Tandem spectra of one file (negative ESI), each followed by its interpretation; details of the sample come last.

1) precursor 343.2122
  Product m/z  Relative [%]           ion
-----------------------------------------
      59.0139           100     C2H3O2-
      87.0085            33     C3H3O3-
     139.0775            31
     188.0799            31
     188.8755            31
Interpretation: Ion formula C18H31O6-; adduct and structure open. Elutes at 7.5 min. Energy setting: 30.

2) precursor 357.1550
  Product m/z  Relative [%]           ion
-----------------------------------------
      59.0138           100     C2H3O2-
      87.0089            29     C3H3O3-
     143.0716            48    C7H11O3-
     167.9836            23
Interpretation: Ion formula C17H25O8-; adduct and structure open. Elutes at 7.5 min. Energy setting: 30.

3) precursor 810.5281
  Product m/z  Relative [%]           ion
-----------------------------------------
     168.0430             5  C4H11NO4P-
     203.1806             3
     224.0692             4  C7H15NO5P-
     227.2016            57   C14H27O2-
     257.2273            18     C19H29-
     301.2172           100   C20H29O2-
     302.2209             6
     452.2782            12 C21H43NO7P-
     736.4924            26 C41H71NO8P- (loss of C3H6O2)
     737.4958             4
Interpretation: Level 3: PC 14:0_20:5 | C42H74NO8P | [M+CH3COO]-. Elutes at 7.5 min. Energy setting: 30.

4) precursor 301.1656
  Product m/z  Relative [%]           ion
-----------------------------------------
      59.0137           100     C2H3O2-
      87.0086            18     C3H3O3-
      97.0656            18      C6H9O-
     272.1323            15
     301.1674            57 C15H25O6- precursor
Interpretation: Ion formula C15H25O6-; adduct and structure open. Elutes at 7.5 min. Energy setting: 30.

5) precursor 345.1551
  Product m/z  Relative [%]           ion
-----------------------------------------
      57.0345            21      C3H5O-
      59.0137           100     C2H3O2-
      87.0087            23     C3H3O3-
      97.0651            16      C6H9O-
     113.0608            20     C6H9O2-
     326.7828            15
     345.1517            17 C16H25O8- precursor
Interpretation: Ion formula C16H25O8-; adduct and structure open. Elutes at 7.5 min. Energy setting: 30.

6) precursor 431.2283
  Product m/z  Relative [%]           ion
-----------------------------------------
      59.0138           100     C2H3O2-
      73.0297            31     C3H5O2-
      87.0088            49     C3H3O3-
     139.0446            22
     270.2951            24
Interpretation: Ion formula C21H35O9-; adduct and structure open. Elutes at 7.5 min. Energy setting: 30.

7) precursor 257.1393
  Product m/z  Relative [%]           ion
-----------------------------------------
      57.0345            45      C3H5O-
      59.0138            46 C2H3O2- (loss of C11H18O3)
      73.9523            26
      87.0089            67 C3H3O3- (loss of C10H18O2)
      97.0659            34 C6H9O- (loss of C7H12O4)
     133.0019            30
     139.0756            28 C8H11O2- (loss of C5H10O3)
     153.0924            37 C9H13O2- (loss of C4H8O3)
     242.7917            28
     257.1388           100 C13H21O5- precursor
Interpretation: Ion formula C13H21O5-; adduct and structure open. Elutes at 7.5 min. Energy setting: 30.

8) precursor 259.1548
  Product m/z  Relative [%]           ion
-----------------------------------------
      57.0346            16      C3H5O-
      59.0140            45     C2H3O2-
      87.0087           100 C3H3O3- (loss of C10H20O2)
      99.0455            25 C5H7O2- (loss of C8H16O3)
     143.0724            20
     226.1838            11
     259.1538            25 C13H23O5- precursor
Interpretation: Ion formula C13H23O5-; adduct and structure open. Elutes at 7.5 min. Energy setting: 30.

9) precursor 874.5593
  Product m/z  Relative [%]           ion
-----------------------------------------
     224.0701             4
     257.2298             5
     287.2021             4   C19H27O2-
     289.2168            17   C19H29O2-
     291.2331           100   C19H31O2-
     292.2379             8
     301.2172            33   C20H29O2-
     303.2335            23   C20H31O2-
     305.2485            14   C20H33O2-
     800.5223            19 C46H75NO8P- (loss of C3H6O2)
Interpretation: phosphatidylcholine; PC 39:8; C47H78NO8P; [M+CH3COO]-. Elutes at 7.5 min. Energy setting: 30.

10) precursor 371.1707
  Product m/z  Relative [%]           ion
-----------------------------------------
      59.0138           100     C2H3O2-
      86.9681            20
      87.0092            25     C3H3O3-
     133.1334            20
     143.0708            21    C7H11O3-
     148.1744            19
     293.3372            23
Interpretation: Ion formula C18H27O8-; adduct and structure open. Elutes at 7.5 min. Energy setting: 30.

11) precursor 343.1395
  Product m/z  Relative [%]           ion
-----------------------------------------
      59.0139           100     C2H3O2-
      87.0088            45     C3H3O3-
     171.1031            27 C9H15O3- (loss of C7H8O5)
Interpretation: Ion formula C16H23O8-; adduct and structure open. Elutes at 7.5 min. Energy setting: 30.

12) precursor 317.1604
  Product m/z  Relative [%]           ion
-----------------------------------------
      57.0346            25      C3H5O-
      59.0138           100     C2H3O2-
      73.0292            24     C3H5O2-
      87.0088            55     C3H3O3-
      99.0452            63     C5H7O2-
     113.0608            31     C6H9O2-
     139.0752            22
     163.2091            22
     233.9865            24
     317.1602            60 C15H25O7- precursor
Interpretation: Ion formula C15H25O7-; adduct and structure open. Elutes at 7.5 min. Energy setting: 30.

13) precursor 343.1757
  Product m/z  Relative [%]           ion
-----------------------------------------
      59.0138           100     C2H3O2-
      87.0085            51     C3H3O3-
     111.8771            31
Interpretation: Ion formula C17H27O7-; adduct and structure open. Elutes at 7.5 min. Energy setting: 30.

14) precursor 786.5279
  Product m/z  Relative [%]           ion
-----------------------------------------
     225.1854            31   C14H25O2-
     227.2026            95
     251.2016            56   C16H27O2-
     253.2185            56
     263.2031            52
     265.2169            55   C17H29O2-
     277.2183            89
     279.2330           100   C18H31O2-
     305.2498            50
     712.4959            74
Interpretation: Level 3: PC 32:3 | C40H74NO8P | [M+CH3COO]-. Elutes at 7.5 min. Energy setting: 30.

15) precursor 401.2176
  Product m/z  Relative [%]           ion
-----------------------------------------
      59.0138           100     C2H3O2-
      87.9144            25
     167.0606            20
     281.7072            20
Interpretation: Ion formula C20H33O8-; adduct and structure open. Elutes at 7.5 min. Energy setting: 30.

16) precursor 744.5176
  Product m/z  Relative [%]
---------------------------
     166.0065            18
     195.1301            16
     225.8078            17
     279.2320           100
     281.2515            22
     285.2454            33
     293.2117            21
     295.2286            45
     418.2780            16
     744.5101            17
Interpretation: No confident match or formula. Elutes at 7.5 min. Energy setting: 30.

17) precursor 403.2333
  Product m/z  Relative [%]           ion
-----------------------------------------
      50.9155            17
      59.0138           100     C2H3O2-
      81.9015            19
      97.0661            32      C6H9O-
     113.0093            18      CH5O6-
     113.0614            31     C6H9O2-
     166.0124            19
     208.7808            22
     227.1150            23
Interpretation: Ion formula C20H35O8-; adduct and structure open. Elutes at 7.5 min. Energy setting: 30.

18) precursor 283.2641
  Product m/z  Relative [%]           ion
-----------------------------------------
      57.0345             1      C3H5O-
      83.0502             1      C5H7O-
      99.0451             1 C5H7O2- (loss of C13H28)
     239.1648             1
     283.2641           100 C18H35O2- precursor
Interpretation: Ion formula C18H35O2-; adduct and structure open. May be an in-source fragment. Elutes at 7.6 min. Energy setting: 30.

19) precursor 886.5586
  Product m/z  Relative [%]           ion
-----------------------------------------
     168.0431             7  C4H11NO4P-
     224.0692             6  C7H15NO5P-
     257.2273            13     C19H29-
     259.2426             6     C19H31-
     301.2173            69   C20H29O2-
     302.2210             5
     303.2329           100   C20H31O2-
     304.2362             8
     526.2930             6 C27H45NO7P-
     812.5245            18 C47H75NO8P- (loss of C3H6O2)
Interpretation: Level 3: PC 20:4_20:5 | C48H78NO8P | [M+CH3COO]-. Elutes at 7.6 min. Energy setting: 30.

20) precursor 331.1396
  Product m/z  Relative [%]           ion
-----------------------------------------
      59.0139           100     C2H3O2-
      79.0806             8
      83.9009             7
      87.0089            22     C3H3O3-
      97.0652             7      C6H9O-
     243.1231             9 C12H19O5- (loss of C3H4O3)
     271.1186            14 C13H19O6- (loss of C2H4O2)
Interpretation: Ion formula C15H23O8-; adduct and structure open. Elutes at 7.6 min. Energy setting: 30.

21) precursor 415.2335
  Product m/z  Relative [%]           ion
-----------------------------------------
      59.0139           100     C2H3O2-
      80.0107            16
      85.8778            15
      87.0091            29     C3H3O3-
      88.9874            15      C2HO4-
Interpretation: Ion formula C21H35O8-; adduct and structure open. Elutes at 7.6 min. Energy setting: 30.

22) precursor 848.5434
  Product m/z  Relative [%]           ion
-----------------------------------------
     265.2177            40   C17H29O2-
     277.2170            34   C18H29O2-
     301.2182           100   C20H29O2-
     303.2329            61   C20H31O2-
     362.1802            28
     785.8951            28
Interpretation: Lipid PC 38:7 (C46H78NO8P, [M+HCOO]-); chains and positions are not fixed. Elutes at 7.6 min. Energy setting: 30.

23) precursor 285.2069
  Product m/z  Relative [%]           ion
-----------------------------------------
      59.0139            52     C2H3O2-
      87.0087            24 C3H3O3- (loss of C13H26O)
     267.1966            26 C16H27O3- (loss of H2O)
     285.2074           100 C16H29O4- precursor
Interpretation: Ion formula C16H29O4-; adduct and structure open. Elutes at 7.6 min. Energy setting: 30.

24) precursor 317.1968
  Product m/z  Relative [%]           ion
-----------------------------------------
      57.0347            18      C3H5O-
      57.0817            15
      59.0136           100     C2H3O2-
      87.0090            37     C3H3O3-
      89.1186            16
      99.0453            63     C5H7O2-
     113.0609            28     C6H9O2-
     257.1399            22 C13H21O5- (loss of C3H8O)
     317.1993            35 C16H29O6- precursor
Interpretation: Ion formula C16H29O6-; adduct and structure open. Elutes at 7.6 min. Energy setting: 30.

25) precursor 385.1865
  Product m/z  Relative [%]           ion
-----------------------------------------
      59.0136           100     C2H3O2-
      87.0086            52     C3H3O3-
     113.0608            51     C6H9O2-
Interpretation: Ion formula C19H29O8-; adduct and structure open. Elutes at 7.6 min. Energy setting: 30.

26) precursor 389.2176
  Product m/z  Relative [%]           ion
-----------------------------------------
      57.0345             8      C3H5O-
      59.0138           100     C2H3O2-
      87.0094             7     C3H3O3-
     146.1783             6
     351.2465             6
Interpretation: Ion formula C19H33O8-; adduct and structure open. Elutes at 7.6 min. Energy setting: 30.

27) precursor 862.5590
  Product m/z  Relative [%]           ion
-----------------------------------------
     168.0431             5  C4H11NO4P-
     224.0693             4
     277.2173            83   C18H29O2-
     278.2206             4
     303.2330           100   C20H31O2-
     304.2365             5
     502.2942             5 C25H45NO7P-
     528.3104             3
     788.5238            24 C45H75NO8P- (loss of C3H6O2)
     789.5272             4
Interpretation: phosphatidylcholine; PC 18:3_20:4; C46H78NO8P; [M+CH3COO]-. Elutes at 7.6 min. Energy setting: 30.

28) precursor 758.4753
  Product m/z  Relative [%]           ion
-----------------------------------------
     140.0122            10   C2H7NO4P-
     257.2276            24     C19H29-
     277.2168            67   C18H29O2-
     301.2172           100   C20H29O2-
     302.2224            14
     303.2342            12
     305.2487            30   C20H33O2-
     306.2519            25
     474.2710             8
     758.4753             7 C43H69NO8P- precursor
Interpretation: Level 3: PE 18:3_20:5 | C43H70NO8P | [M-H]-. Elutes at 7.6 min. Energy setting: 30.

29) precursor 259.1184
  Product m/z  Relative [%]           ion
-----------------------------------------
      57.0347            18      C3H5O-
      59.0136            75     C2H3O2-
      87.0085           100 C3H3O3- (loss of C9H16O3)
     111.0813            18 C7H11O- (loss of C5H8O5)
     113.0607            20 C6H9O2- (loss of C6H10O4)
     143.0720            22 C7H11O3- (loss of C5H8O3)
     259.1193            91 C12H19O6- precursor
Interpretation: Ion formula C12H19O6-; adduct and structure open. Elutes at 7.6 min. Energy setting: 30.

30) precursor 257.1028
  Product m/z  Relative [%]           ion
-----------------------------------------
      57.0346            40      C3H5O-
      59.0135            32 C2H3O2- (loss of C10H14O4)
      87.0087            67 C3H3O3- (loss of C9H14O3)
     137.0616            42 C8H9O2- (loss of C4H8O4)
     153.0921            73 C9H13O2- (loss of C3H4O4)
     197.0826            44 C10H13O4- (loss of C2H4O2)
     213.1136            42 C11H17O4- (loss of CO2)
     239.0935            34
     257.1046           100 C12H17O6- precursor
Interpretation: Ion formula C12H17O6-; adduct and structure open. Elutes at 7.6 min. Energy setting: 30.

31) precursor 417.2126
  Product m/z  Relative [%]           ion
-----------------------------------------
      59.0138           100     C2H3O2-
      73.0295             8     C3H5O2-
      87.0089             9     C3H3O3-
      99.0454            10     C5H7O2-
     113.0605            10     C6H9O2-
     115.0407             7     C5H7O3-
     155.9858             8
     269.8223             9
     285.7057             9
Interpretation: Ion formula C20H33O9-; adduct and structure open. Elutes at 7.6 min. Energy setting: 30.

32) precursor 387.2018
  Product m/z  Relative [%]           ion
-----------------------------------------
      59.0137           100     C2H3O2-
      87.0084            22     C3H3O3-
     113.0610            19     C6H9O2-
     143.0703            15
     153.1665            15
     187.1369            18
     387.2045            22 C19H31O8- precursor
Interpretation: Ion formula C19H31O8-; adduct and structure open. Elutes at 7.6 min. Energy setting: 30.

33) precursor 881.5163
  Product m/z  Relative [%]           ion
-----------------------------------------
     110.9790            13
     219.1201            15
     241.0126            34   C6H10O8P-
     281.2501            54
     301.2164            34   C20H29O2-
     325.3478            14    C22H45O-
     344.6775            16
     579.2956            16
     835.1648            15
     881.5213           100 C47H78O13P- precursor
Interpretation: Head-group and chain ions give phosphatidylinositol: PI 18:1_20:5, C47H79O13P, [M-H]-. Elutes at 7.6 min. Energy setting: 30.

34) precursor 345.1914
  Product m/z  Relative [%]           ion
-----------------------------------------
      59.0139           100     C2H3O2-
      87.0087            22     C3H3O3-
     113.0607            21     C6H9O2-
     245.7350            14
     273.7873            13
Interpretation: Ion formula C17H29O7-; adduct and structure open. Elutes at 7.6 min. Energy setting: 30.

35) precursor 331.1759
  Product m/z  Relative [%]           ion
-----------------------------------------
      57.0344            11      C3H5O-
      59.0138           100     C2H3O2-
      73.0299             9     C3H5O2-
      93.0150            10
     215.7697            10
     271.1194            12 C13H19O6- (loss of C3H8O)
     331.1755            16 C16H27O7- precursor
Interpretation: Ion formula C16H27O7-; adduct and structure open. Elutes at 7.6 min. Energy setting: 30.

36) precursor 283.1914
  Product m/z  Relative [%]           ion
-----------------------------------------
      57.0344            31      C3H5O-
      81.0343            31      C5H5O-
      83.0501            45      C5H7O-
      99.0452            41 C5H7O2- (loss of C11H20O2)
     106.9899            22
     165.9970            22
     239.2010            29 C15H27O2- (loss of CO2)
     252.0879            21
     283.1922           100 C16H27O4- precursor
Interpretation: Ion formula C16H27O4-; adduct and structure open. Elutes at 7.6 min. Energy setting: 30.

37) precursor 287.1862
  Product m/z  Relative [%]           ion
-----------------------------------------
      59.0138           100     C2H3O2-
      87.0089             5     C3H3O3-
     203.9738            11
     227.9742            16
     287.1878             4 C15H27O5- precursor
Interpretation: Ion formula C15H27O5-; adduct and structure open. This ion alone may not settle the call. Elutes at 7.6 min. Energy setting: 30.

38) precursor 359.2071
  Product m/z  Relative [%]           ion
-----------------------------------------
      59.0137           100     C2H3O2-
      87.0456            16     C4H7O2-
      99.0458            18     C5H7O2-
     113.0613            15     C6H9O2-
     130.0890            12
     164.1699            13
Interpretation: Ion formula C18H31O7-; adduct and structure open. Elutes at 7.6 min. Energy setting: 30.

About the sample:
Sample origin: Caenorhabditis elegans
MS platform: Thermo Orbitrap ID-X Tribrid
Study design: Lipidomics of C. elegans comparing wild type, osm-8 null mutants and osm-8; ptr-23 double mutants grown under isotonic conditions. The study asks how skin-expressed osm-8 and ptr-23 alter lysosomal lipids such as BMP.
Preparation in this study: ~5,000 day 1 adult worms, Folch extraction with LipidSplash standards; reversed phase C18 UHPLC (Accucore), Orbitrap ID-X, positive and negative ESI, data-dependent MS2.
Material: whole worms (day 1 adults)
Method: negative mode lipidomics, C18
Time: day 1 adult
Genotype: wild type
Medium: NGM plates with OP50, 51 mM NaCl
Title: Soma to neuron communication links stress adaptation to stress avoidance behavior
